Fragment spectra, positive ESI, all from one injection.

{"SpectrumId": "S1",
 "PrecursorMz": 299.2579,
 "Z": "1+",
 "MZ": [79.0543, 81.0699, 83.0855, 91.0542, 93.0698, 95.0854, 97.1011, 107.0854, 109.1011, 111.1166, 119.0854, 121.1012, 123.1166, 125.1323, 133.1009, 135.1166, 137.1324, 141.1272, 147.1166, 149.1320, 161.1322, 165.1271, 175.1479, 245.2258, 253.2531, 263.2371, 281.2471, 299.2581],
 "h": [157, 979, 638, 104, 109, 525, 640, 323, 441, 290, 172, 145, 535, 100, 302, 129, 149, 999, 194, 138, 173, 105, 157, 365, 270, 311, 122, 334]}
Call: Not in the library, but it fragments like FA 18:2 offset by +18.0106 = +H2O. 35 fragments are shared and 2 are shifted. Ion formula C18H35O3+. Suggests water added: a hydrated form, or a less dehydrated ion of the same compound. Treat the relationship as a lead only. tR 5.9 min.
Annotated peaks: 81.0699 = C6H9+ | 83.0855 = C6H11+ | 93.0698 = C7H9+ | 95.0854 = C7H11+ | 97.1011 = C7H13+ | 107.0854 = C8H11+ | 109.1011 = C8H13+ | 111.1166 = C8H15+ | 119.0854 = C9H11+ | 121.1012 = C9H13+ | 123.1166 = C9H15+ | 125.1323 = C9H17+ | 133.1009 = C10H13+ | 135.1166 = C10H15+ | 137.1324 = C10H17+ | 141.1272 = C9H17O+ | 147.1166 = C11H15+ | 149.1320 = C11H17+ | 161.1322 = C12H17+ | 245.2258 = C18H29+ (loss of 3 H2O) | 263.2371 = C18H31O+ (loss of 2 H2O) | 281.2471 = C18H33O2+ (loss of H2O) | 299.2581 = precursor

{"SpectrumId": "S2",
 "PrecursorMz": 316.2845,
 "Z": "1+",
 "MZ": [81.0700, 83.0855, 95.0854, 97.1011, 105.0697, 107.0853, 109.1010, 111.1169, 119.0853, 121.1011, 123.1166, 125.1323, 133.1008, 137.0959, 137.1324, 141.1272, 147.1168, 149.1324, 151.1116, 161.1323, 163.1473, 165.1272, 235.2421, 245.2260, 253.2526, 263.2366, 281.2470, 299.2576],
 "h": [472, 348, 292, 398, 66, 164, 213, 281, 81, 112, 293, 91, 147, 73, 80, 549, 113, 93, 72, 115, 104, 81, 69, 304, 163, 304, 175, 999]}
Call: The ion is C18H38NO3+. Class: Fatty Acyls. tR 5.9 min.
Annotated peaks: 81.0700 = C6H9+ | 83.0855 = C6H11+ | 95.0854 = C7H11+ | 97.1011 = C7H13+ | 105.0697 = C8H9+ | 107.0853 = C8H11+ | 109.1010 = C8H13+ | 111.1169 = C8H15+ | 119.0853 = C9H11+ | 121.1011 = C9H13+ | 123.1166 = C9H15+ | 125.1323 = C9H17+ | 133.1008 = C10H13+ | 137.0959 = C9H13O+ | 137.1324 = C10H17+ | 141.1272 = C9H17O+ | 147.1168 = C11H15+ | 149.1324 = C11H17+ | 151.1116 = C10H15O+ | 161.1323 = C12H17+ | 163.1473 = C12H19+ | 165.1272 = C11H17O+ | 235.2421 = C17H31+ (loss of CH7NO3) | 245.2260 = C18H29+ (loss of H9NO3) | 253.2526 = C17H33O+ (loss of CH5NO2) | 263.2366 = C18H31O+ (loss of 2 H2O + NH3) | 281.2470 = C18H33O2+ (loss of H2O + NH3) | 299.2576 = C18H35O3+ (loss of NH3)

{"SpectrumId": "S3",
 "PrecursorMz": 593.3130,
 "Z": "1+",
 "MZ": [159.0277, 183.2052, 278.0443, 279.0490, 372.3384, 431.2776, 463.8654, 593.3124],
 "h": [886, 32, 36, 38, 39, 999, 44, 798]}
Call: Unknown. tR 6.0 min.

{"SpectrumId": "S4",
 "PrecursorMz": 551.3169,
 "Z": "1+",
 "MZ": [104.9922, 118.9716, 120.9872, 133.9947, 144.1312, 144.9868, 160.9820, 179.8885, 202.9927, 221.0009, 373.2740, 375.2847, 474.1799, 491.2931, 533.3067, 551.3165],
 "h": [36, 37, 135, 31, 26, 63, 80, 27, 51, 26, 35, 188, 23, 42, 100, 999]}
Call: Ion C27H52O7PS+; neutral C27H51O7PS, RDBE 3; structure open. tR 6.0 min.
Annotated peaks: 202.9927 = C7H8O3PS+ | 373.2740 = C24H37O3+ | 491.2931 = C25H48O5PS+ (loss of C2H4O2) | 533.3067 = C27H50O6PS+ (loss of H2O) | 551.3165 = precursor

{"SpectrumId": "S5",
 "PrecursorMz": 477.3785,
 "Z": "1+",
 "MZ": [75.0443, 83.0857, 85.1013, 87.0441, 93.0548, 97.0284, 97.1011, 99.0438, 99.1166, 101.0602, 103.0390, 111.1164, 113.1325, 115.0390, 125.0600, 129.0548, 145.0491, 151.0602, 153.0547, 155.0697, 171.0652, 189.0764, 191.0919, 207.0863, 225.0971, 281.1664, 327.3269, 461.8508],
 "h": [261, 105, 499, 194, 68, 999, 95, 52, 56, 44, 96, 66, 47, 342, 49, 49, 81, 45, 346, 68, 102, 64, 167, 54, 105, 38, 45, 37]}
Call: Ion C26H53O7+, likely [M+H]+ of C26H52O7; structure open. Class: Glycerolipids. tR 6.1 min.
Annotated peaks: 75.0443 = C3H7O2+ | 83.0857 = C6H11+ | 85.1013 = C6H13+ | 87.0441 = C4H7O2+ | 93.0548 = C3H9O3+ | 97.0284 = C5H5O2+ | 97.1011 = C7H13+ | 99.0438 = C5H7O2+ | 99.1166 = C7H15+ | 101.0602 = C5H9O2+ | 103.0390 = C4H7O3+ | 111.1164 = C8H15+ | 113.1325 = C8H17+ | 115.0390 = C5H7O3+ | 125.0600 = C7H9O2+ | 129.0548 = C6H9O3+ | 145.0491 = C6H9O4+ | 151.0602 = C5H11O5+ | 153.0547 = C8H9O3+ | 155.0697 = C8H11O3+ | 171.0652 = C8H11O4+ | 189.0764 = C8H13O5+ | 191.0919 = C8H15O5+ | 207.0863 = C8H15O6+ | 225.0971 = C8H17O7+ | 327.3269 = C21H43O2+
Possible structures for C26H52O7 [M+H]+ (probability): CCCCCCCCCCCCCCCCCCOCC(O)COC1C(O)C(O)C(O)C1O (in silico) 13% | CCCCCCCCCCCCCCCCCCOCC(CO)OC1OCC(O)C(O)C1O 4% | 2-(2-hydroxy-3-octadecoxypropoxy)oxane-3,4,5-triol, CCCCCCCCCCCCCCCCCCOCC(O)COC1OCC(O)C(O)C1O 3% | CC(C)CCCCCCCCCCCCCCCOCC(O)COC1C(O)C(O)C(O)C1O (in silico) 3% | something else 77%

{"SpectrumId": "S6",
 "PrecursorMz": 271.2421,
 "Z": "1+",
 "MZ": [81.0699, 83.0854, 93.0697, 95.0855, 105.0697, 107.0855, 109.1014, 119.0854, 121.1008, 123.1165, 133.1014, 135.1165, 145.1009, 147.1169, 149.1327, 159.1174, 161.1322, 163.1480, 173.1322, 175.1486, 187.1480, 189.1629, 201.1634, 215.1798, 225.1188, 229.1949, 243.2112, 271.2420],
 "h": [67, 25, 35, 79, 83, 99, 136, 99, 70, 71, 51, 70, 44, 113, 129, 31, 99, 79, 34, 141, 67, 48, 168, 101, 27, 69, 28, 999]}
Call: The ion is C20H31+. tR 6.1 min.
Annotated peaks: 81.0699 = C6H9+ | 83.0854 = C6H11+ | 93.0697 = C7H9+ | 95.0855 = C7H11+ | 105.0697 = C8H9+ | 107.0855 = C8H11+ | 109.1014 = C8H13+ | 119.0854 = C9H11+ | 121.1008 = C9H13+ | 123.1165 = C9H15+ | 133.1014 = C10H13+ | 135.1165 = C10H15+ | 145.1009 = C11H13+ | 147.1169 = C11H15+ | 149.1327 = C11H17+ | 159.1174 = C12H15+ | 161.1322 = C12H17+ | 163.1480 = C12H19+ | 173.1322 = C13H17+ (loss of C7H14) | 175.1486 = C13H19+ (loss of C7H12) | 187.1480 = C14H19+ (loss of C6H12) | 189.1629 = C14H21+ (loss of C6H10) | 201.1634 = C15H21+ (loss of C5H10) | 215.1798 = C16H23+ (loss of C4H8) | 229.1949 = C17H25+ (loss of C3H6) | 243.2112 = C18H27+ (loss of C2H4) | 271.2420 = precursor

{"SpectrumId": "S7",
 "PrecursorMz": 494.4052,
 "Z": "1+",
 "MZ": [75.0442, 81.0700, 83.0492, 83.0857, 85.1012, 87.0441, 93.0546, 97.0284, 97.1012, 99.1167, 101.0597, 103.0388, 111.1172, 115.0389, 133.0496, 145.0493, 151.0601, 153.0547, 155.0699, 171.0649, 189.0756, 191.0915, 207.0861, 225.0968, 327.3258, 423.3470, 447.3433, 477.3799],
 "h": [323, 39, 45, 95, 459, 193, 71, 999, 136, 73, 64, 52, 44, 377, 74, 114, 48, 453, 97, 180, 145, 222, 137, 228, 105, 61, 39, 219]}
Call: Ion C26H56NO7+, likely [M+NH4]+ of C26H52O7; structure open. Class: Glycerolipids. tR 6.1 min.
Annotated peaks: 75.0442 = C3H7O2+ | 83.0492 = C5H7O+ | 83.0857 = C6H11+ | 85.1012 = C6H13+ | 87.0441 = C4H7O2+ | 93.0546 = C3H9O3+ | 97.0284 = C5H5O2+ | 97.1012 = C7H13+ | 99.1167 = C7H15+ | 101.0597 = C5H9O2+ | 103.0388 = C4H7O3+ | 111.1172 = C8H15+ | 115.0389 = C5H7O3+ | 133.0496 = C5H9O4+ | 145.0493 = C6H9O4+ | 151.0601 = C5H11O5+ | 153.0547 = C8H9O3+ | 155.0699 = C8H11O3+ | 171.0649 = C8H11O4+ | 189.0756 = C8H13O5+ | 191.0915 = C8H15O5+ | 207.0861 = C8H15O6+ | 225.0968 = C8H17O7+ | 327.3258 = C21H43O2+ | 423.3470 = C26H47O4+ (loss of H9NO3) | 477.3799 = C26H53O7+ (loss of NH3)
Possible structures for C26H52O7 [M+NH4]+ (probability): CCCCCCCCCCCCCCCCCCOCC(O)COC1C(O)C(O)C(O)C1O (in silico) 11% | CC(C)CCCCCCCCCCCCCCCOCC(O)COC1C(O)C(O)C(O)C1O (in silico) 3% | something else 86%

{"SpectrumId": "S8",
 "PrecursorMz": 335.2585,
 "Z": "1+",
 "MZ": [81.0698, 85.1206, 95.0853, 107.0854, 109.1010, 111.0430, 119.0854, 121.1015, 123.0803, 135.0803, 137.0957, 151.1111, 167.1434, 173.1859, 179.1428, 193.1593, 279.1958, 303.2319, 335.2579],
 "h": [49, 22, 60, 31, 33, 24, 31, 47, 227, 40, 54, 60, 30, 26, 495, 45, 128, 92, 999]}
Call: The ion is C21H35O3+. tR 6.2 min.
Annotated peaks: 81.0698 = C6H9+ | 95.0853 = C7H11+ | 107.0854 = C8H11+ | 109.1010 = C8H13+ | 111.0430 = C6H7O2+ | 119.0854 = C9H11+ | 121.1015 = C9H13+ | 123.0803 = C8H11O+ | 135.0803 = C9H11O+ | 137.0957 = C9H13O+ | 151.1111 = C10H15O+ | 167.1434 = C11H19O+ | 179.1428 = C12H19O+ | 193.1593 = C13H21O+ | 279.1958 = C17H27O3+ (loss of C4H8) | 303.2319 = C20H31O2+ (loss of CH4O) | 335.2579 = precursor

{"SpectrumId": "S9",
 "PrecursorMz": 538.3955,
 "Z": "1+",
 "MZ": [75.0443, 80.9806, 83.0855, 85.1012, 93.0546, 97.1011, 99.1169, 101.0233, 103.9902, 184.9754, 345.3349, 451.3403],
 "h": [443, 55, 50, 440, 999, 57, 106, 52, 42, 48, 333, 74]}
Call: Ion C27H56NO9+, likely [M+NH4]+ of C27H52O9; structure open. Class: Organooxygen compounds. tR 6.3 min.
Annotated peaks: 75.0443 = C3H7O2+ | 83.0855 = C6H11+ | 85.1012 = C6H13+ | 93.0546 = C3H9O3+ | 97.1011 = C7H13+ | 99.1169 = C7H15+ | 101.0233 = C4H5O3+ | 345.3349 = C21H45O3+
Possible structures for C27H52O9 [M+NH4]+ (probability): CCCCCCCCCCCCCCCCCCOCC(O)COC1OC(C(=O)O)C(O)C(O)C1O (in silico) 14% | CCCCCCCCCCCCCCCCCCOCC(CO)OC1OC(C(=O)O)C(O)C(O)C1O (in silico) 3% | something else 83%

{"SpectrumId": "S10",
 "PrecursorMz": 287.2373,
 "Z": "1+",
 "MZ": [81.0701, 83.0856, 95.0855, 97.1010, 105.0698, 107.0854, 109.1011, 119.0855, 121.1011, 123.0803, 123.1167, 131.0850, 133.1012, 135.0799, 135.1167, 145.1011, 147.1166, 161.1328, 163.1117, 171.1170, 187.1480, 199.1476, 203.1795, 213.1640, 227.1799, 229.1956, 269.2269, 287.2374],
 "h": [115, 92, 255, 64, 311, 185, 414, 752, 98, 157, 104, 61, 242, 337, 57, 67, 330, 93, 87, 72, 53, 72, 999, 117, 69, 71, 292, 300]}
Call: The ion is C20H31O+. tR 6.3 min.
Annotated peaks: 81.0701 = C6H9+ | 83.0856 = C6H11+ | 95.0855 = C7H11+ | 97.1010 = C7H13+ | 105.0698 = C8H9+ | 107.0854 = C8H11+ | 109.1011 = C8H13+ | 119.0855 = C9H11+ | 121.1011 = C9H13+ | 123.0803 = C8H11O+ | 123.1167 = C9H15+ | 131.0850 = C10H11+ | 133.1012 = C10H13+ | 135.0799 = C9H11O+ | 135.1167 = C10H15+ | 145.1011 = C11H13+ | 147.1166 = C11H15+ | 161.1328 = C12H17+ | 163.1117 = C11H15O+ | 171.1170 = C13H15+ | 187.1480 = C14H19+ | 199.1476 = C15H19+ (loss of C5H12O) | 203.1795 = C15H23+ (loss of C5H8O) | 213.1640 = C16H21+ (loss of C4H10O) | 227.1799 = C17H23+ (loss of C3H8O) | 229.1956 = C17H25+ (loss of C3H6O) | 269.2269 = C20H29+ (loss of H2O) | 287.2374 = precursor

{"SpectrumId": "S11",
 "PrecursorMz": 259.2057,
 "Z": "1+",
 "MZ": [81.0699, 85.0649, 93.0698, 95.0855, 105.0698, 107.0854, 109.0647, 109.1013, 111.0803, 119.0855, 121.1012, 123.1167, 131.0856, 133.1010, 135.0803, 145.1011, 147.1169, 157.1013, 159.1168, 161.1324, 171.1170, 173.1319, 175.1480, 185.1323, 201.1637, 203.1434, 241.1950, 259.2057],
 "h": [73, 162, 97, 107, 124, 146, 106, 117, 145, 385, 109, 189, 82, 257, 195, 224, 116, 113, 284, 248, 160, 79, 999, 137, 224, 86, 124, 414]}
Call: The ion is C18H27O+. Class: Prenol lipids. tR 6.5 min.
Annotated peaks: 81.0699 = C6H9+ | 85.0649 = C5H9O+ | 93.0698 = C7H9+ | 95.0855 = C7H11+ | 105.0698 = C8H9+ | 107.0854 = C8H11+ | 109.0647 = C7H9O+ | 109.1013 = C8H13+ | 111.0803 = C7H11O+ | 119.0855 = C9H11+ | 121.1012 = C9H13+ | 123.1167 = C9H15+ | 131.0856 = C10H11+ | 133.1010 = C10H13+ | 135.0803 = C9H11O+ | 145.1011 = C11H13+ | 147.1169 = C11H15+ | 157.1013 = C12H13+ | 159.1168 = C12H15+ | 161.1324 = C12H17+ (loss of C6H10O) | 171.1170 = C13H15+ (loss of C5H12O) | 173.1319 = C13H17+ (loss of C5H10O) | 175.1480 = C13H19+ (loss of C5H8O) | 185.1323 = C14H17+ (loss of C4H10O) | 201.1637 = C15H21+ (loss of C3H6O) | 203.1434 = C14H19O+ (loss of C4H8) | 241.1950 = C18H25+ (loss of H2O) | 259.2057 = precursor

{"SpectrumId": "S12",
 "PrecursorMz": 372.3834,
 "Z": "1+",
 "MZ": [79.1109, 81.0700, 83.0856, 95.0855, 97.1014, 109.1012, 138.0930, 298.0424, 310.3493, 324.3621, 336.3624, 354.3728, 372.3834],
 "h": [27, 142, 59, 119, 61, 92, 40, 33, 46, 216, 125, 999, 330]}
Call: Ion C23H50NO2+, likely [M+H]+ of C23H49NO2; structure open. tR 6.5 min.
Annotated peaks: 81.0700 = C6H9+ | 83.0856 = C6H11+ | 95.0855 = C7H11+ | 97.1014 = C7H13+ | 109.1012 = C8H13+ | 324.3621 = C22H46N+ (loss of CH4O2) | 336.3624 = C23H46N+ (loss of 2 H2O) | 354.3728 = C23H48NO+ (loss of H2O) | 372.3834 = precursor

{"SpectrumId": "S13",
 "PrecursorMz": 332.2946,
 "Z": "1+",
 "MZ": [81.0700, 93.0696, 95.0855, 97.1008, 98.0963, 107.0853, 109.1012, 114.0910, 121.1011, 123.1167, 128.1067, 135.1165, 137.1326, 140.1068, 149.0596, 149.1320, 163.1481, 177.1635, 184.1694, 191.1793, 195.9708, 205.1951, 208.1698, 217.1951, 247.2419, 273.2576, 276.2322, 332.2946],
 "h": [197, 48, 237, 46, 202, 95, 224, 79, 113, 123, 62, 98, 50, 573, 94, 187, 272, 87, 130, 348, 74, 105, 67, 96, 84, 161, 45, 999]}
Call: Ion C22H38NO+, likely [M+H]+ of C22H37NO; structure open. tR 6.5 min.
Annotated peaks: 81.0700 = C6H9+ | 93.0696 = C7H9+ | 95.0855 = C7H11+ | 97.1008 = C7H13+ | 98.0963 = C6H12N+ | 107.0853 = C8H11+ | 109.1012 = C8H13+ | 114.0910 = C6H12NO+ | 121.1011 = C9H13+ | 123.1167 = C9H15+ | 128.1067 = C7H14NO+ | 135.1165 = C10H15+ | 137.1326 = C10H17+ | 140.1068 = C8H14NO+ | 149.1320 = C11H17+ | 163.1481 = C12H19+ | 177.1635 = C13H21+ | 184.1694 = C11H22NO+ | 191.1793 = C14H23+ | 205.1951 = C15H25+ | 208.1698 = C13H22NO+ | 217.1951 = C16H25+ | 247.2419 = C18H31+ (loss of C4H7NO) | 273.2576 = C20H33+ (loss of C2H5NO) | 276.2322 = C18H30NO+ (loss of C4H8) | 332.2946 = precursor
Possible structures for C22H37NO [M+H]+ (probability): CC(=O)NCC=C(C)CCC=C(C)CCC=C(C)CCC=C(C)C 22% | something else 78%

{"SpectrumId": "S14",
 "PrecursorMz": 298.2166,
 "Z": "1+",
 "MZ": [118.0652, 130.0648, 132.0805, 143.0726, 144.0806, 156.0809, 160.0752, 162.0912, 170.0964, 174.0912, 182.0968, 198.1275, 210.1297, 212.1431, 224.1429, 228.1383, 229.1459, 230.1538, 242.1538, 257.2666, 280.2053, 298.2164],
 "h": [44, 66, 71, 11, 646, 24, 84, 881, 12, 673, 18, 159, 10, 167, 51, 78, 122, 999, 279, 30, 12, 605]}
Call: Ion C20H28NO+, likely [M+H]+ of C20H27NO; structure open. tR 6.6 min.
Annotated peaks: 118.0652 = C8H8N+ | 130.0648 = C9H8N+ | 132.0805 = C9H10N+ | 144.0806 = C10H10N+ | 160.0752 = C10H10NO+ | 162.0912 = C10H12NO+ | 174.0912 = C11H12NO+ | 198.1275 = C14H16N+ | 212.1431 = C15H18N+ (loss of C5H10O) | 224.1429 = C16H18N+ (loss of C4H10O) | 228.1383 = C15H18NO+ (loss of C5H10) | 229.1459 = C15H19NO+• | 230.1538 = C15H20NO+ (loss of C5H8) | 242.1538 = C16H20NO+ (loss of C4H8) | 298.2164 = precursor

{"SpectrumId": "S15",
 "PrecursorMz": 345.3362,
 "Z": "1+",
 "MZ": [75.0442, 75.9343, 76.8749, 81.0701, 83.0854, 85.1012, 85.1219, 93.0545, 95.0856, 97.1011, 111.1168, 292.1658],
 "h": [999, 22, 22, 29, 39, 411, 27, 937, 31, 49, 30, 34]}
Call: Tentative: MG O-18:0 (C21H44O3, [M+H]+). The spectrum gives chain length, not branching or attachment site. (ether monoacylglycerol). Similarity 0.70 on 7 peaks. tR 6.7 min.
Annotated peaks: 75.0442 = C3H7O2+ | 81.0701 = C6H9+ | 83.0854 = C6H11+ | 85.1012 = C6H13+ | 93.0545 = C3H9O3+ | 95.0856 = C7H11+ | 97.1011 = C7H13+

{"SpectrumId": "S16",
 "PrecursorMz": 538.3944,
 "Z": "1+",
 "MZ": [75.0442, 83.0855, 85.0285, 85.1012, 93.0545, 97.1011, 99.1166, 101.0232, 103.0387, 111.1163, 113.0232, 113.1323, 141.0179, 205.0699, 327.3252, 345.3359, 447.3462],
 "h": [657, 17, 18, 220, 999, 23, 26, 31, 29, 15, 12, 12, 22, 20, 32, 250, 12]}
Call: Ion C27H56NO9+, likely [M+NH4]+ of C27H52O9; structure open. Class: Organooxygen compounds. tR 6.7 min.
Annotated peaks: 75.0442 = C3H7O2+ | 85.1012 = C6H13+ | 93.0545 = C3H9O3+ | 345.3359 = C21H45O3+
Possible structures for C27H52O9 [M+NH4]+ (probability): CCCCCCCCCCCCCCCCCCOCC(O)COC1OC(C(=O)O)C(O)C(O)C1O (in silico) 14% | CCCCCCCCCCCCCCCCCCOCC(CO)OC1OC(C(=O)O)C(O)C(O)C1O (in silico) 3% | something else 83%

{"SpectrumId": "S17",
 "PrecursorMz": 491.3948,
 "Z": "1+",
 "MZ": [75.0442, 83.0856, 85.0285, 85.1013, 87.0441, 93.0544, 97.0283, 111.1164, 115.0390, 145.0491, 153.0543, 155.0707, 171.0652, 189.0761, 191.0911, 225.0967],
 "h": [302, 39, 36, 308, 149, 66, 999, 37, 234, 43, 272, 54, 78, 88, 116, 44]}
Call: The ion is C27H55O7+. tR 6.8 min.
Annotated peaks: 75.0442 = C3H7O2+ | 85.1013 = C6H13+ | 87.0441 = C4H7O2+ | 93.0544 = C3H9O3+ | 97.0283 = C5H5O2+ | 115.0390 = C5H7O3+ | 145.0491 = C6H9O4+ | 153.0543 = C8H9O3+ | 155.0707 = C8H11O3+ | 171.0652 = C8H11O4+ | 189.0761 = C8H13O5+ | 191.0911 = C8H15O5+ | 225.0967 = C8H17O7+

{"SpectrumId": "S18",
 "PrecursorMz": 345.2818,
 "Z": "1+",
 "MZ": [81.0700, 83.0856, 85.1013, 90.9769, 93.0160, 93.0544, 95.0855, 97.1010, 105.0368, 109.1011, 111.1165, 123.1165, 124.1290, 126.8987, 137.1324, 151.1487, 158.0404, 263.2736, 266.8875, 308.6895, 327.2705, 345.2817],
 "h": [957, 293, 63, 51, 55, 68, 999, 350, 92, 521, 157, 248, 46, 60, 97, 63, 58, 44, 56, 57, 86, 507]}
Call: Best formula C20H40O2S as [M+H]+; not identified further. tR 6.8 min.
Annotated peaks: 81.0700 = C6H9+ | 83.0856 = C6H11+ | 85.1013 = C6H13+ | 95.0855 = C7H11+ | 97.1010 = C7H13+ | 105.0368 = C4H9OS+ | 109.1011 = C8H13+ | 111.1165 = C8H15+ | 123.1165 = C9H15+ | 137.1324 = C10H17+ | 151.1487 = C11H19+ | 263.2736 = C19H35+ (loss of CH6O2S) | 327.2705 = C20H39OS+ (loss of H2O) | 345.2817 = precursor

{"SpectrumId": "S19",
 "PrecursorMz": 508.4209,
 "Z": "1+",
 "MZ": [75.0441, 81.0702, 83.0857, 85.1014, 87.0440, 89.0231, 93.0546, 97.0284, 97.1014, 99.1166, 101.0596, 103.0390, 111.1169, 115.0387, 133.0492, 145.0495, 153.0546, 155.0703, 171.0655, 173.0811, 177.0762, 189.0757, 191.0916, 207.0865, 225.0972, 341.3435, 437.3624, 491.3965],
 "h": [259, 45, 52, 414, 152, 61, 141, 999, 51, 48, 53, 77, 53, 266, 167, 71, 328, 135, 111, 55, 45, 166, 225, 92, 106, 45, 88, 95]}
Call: Ion C27H58NO7+, likely [M+NH4]+ of C27H54O7; structure open. tR 6.9 min.
Annotated peaks: 75.0441 = C3H7O2+ | 81.0702 = C6H9+ | 83.0857 = C6H11+ | 85.1014 = C6H13+ | 87.0440 = C4H7O2+ | 89.0231 = C3H5O3+ | 93.0546 = C3H9O3+ | 97.0284 = C5H5O2+ | 97.1014 = C7H13+ | 99.1166 = C7H15+ | 101.0596 = C5H9O2+ | 103.0390 = C4H7O3+ | 111.1169 = C8H15+ | 115.0387 = C5H7O3+ | 133.0492 = C5H9O4+ | 145.0495 = C6H9O4+ | 153.0546 = C8H9O3+ | 155.0703 = C8H11O3+ | 171.0655 = C8H11O4+ | 173.0811 = C8H13O4+ | 177.0762 = C7H13O5+ | 189.0757 = C8H13O5+ | 191.0916 = C8H15O5+ | 207.0865 = C8H15O6+ | 225.0972 = C8H17O7+ | 437.3624 = C27H49O4+ (loss of H9NO3)

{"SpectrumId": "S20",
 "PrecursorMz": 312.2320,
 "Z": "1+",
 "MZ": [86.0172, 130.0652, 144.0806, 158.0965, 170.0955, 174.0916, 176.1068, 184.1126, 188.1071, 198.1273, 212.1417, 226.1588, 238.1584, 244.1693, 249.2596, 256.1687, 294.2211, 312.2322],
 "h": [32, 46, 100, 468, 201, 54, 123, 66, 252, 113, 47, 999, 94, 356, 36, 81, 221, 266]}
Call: The ion is C21H30NO+. tR 6.9 min.
Annotated peaks: 130.0652 = C9H8N+ | 144.0806 = C10H10N+ | 158.0965 = C11H12N+ | 170.0955 = C12H12N+ | 174.0916 = C11H12NO+ | 176.1068 = C11H14NO+ | 184.1126 = C13H14N+ | 188.1071 = C12H14NO+ | 198.1273 = C14H16N+ | 226.1588 = C16H20N+ (loss of C5H10O) | 238.1584 = C17H20N+ (loss of C4H10O) | 244.1693 = C16H22NO+ (loss of C5H8) | 256.1687 = C17H22NO+ (loss of C4H8) | 294.2211 = C21H28N+ (loss of H2O) | 312.2322 = precursor

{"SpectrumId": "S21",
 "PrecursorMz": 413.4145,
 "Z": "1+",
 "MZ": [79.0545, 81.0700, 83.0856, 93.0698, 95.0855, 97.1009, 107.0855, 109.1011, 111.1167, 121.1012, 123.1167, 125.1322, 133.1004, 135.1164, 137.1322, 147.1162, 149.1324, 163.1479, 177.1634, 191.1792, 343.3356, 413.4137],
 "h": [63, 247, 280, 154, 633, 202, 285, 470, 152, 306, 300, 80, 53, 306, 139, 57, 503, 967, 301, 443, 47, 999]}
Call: The ion is C30H53+. tR 7.1 min.
Annotated peaks: 79.0545 = C6H7+ | 81.0700 = C6H9+ | 83.0856 = C6H11+ | 93.0698 = C7H9+ | 95.0855 = C7H11+ | 97.1009 = C7H13+ | 107.0855 = C8H11+ | 109.1011 = C8H13+ | 111.1167 = C8H15+ | 121.1012 = C9H13+ | 123.1167 = C9H15+ | 125.1322 = C9H17+ | 133.1004 = C10H13+ | 135.1164 = C10H15+ | 137.1322 = C10H17+ | 147.1162 = C11H15+ | 149.1324 = C11H17+ | 163.1479 = C12H19+ | 177.1634 = C13H21+ | 191.1792 = C14H23+ | 343.3356 = C25H43+ (loss of C5H10) | 413.4137 = precursor

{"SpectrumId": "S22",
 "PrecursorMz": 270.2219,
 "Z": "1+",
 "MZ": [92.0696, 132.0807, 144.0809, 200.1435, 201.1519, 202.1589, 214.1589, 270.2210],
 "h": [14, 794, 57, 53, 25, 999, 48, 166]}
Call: Ion C19H28N+, likely [M+H]+ of C19H27N; structure open. tR 7.2 min.
Annotated peaks: 132.0807 = C9H10N+ | 144.0809 = C10H10N+ | 200.1435 = C14H18N+ (loss of C5H10) | 202.1589 = C14H20N+ (loss of C5H8) | 214.1589 = C15H20N+ (loss of C4H8) | 270.2210 = precursor

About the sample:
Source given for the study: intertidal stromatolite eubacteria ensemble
Mass spectrometer: Q Exactive
Preparation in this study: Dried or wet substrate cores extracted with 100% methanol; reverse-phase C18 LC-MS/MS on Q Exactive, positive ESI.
Run details: material: stromatolite substrate core; setting: Lower of pool; core depth: bottom; time: day 2; extract: methanol (100%); method: C18 reverse phase, positive ESI, Q Exactive
Project: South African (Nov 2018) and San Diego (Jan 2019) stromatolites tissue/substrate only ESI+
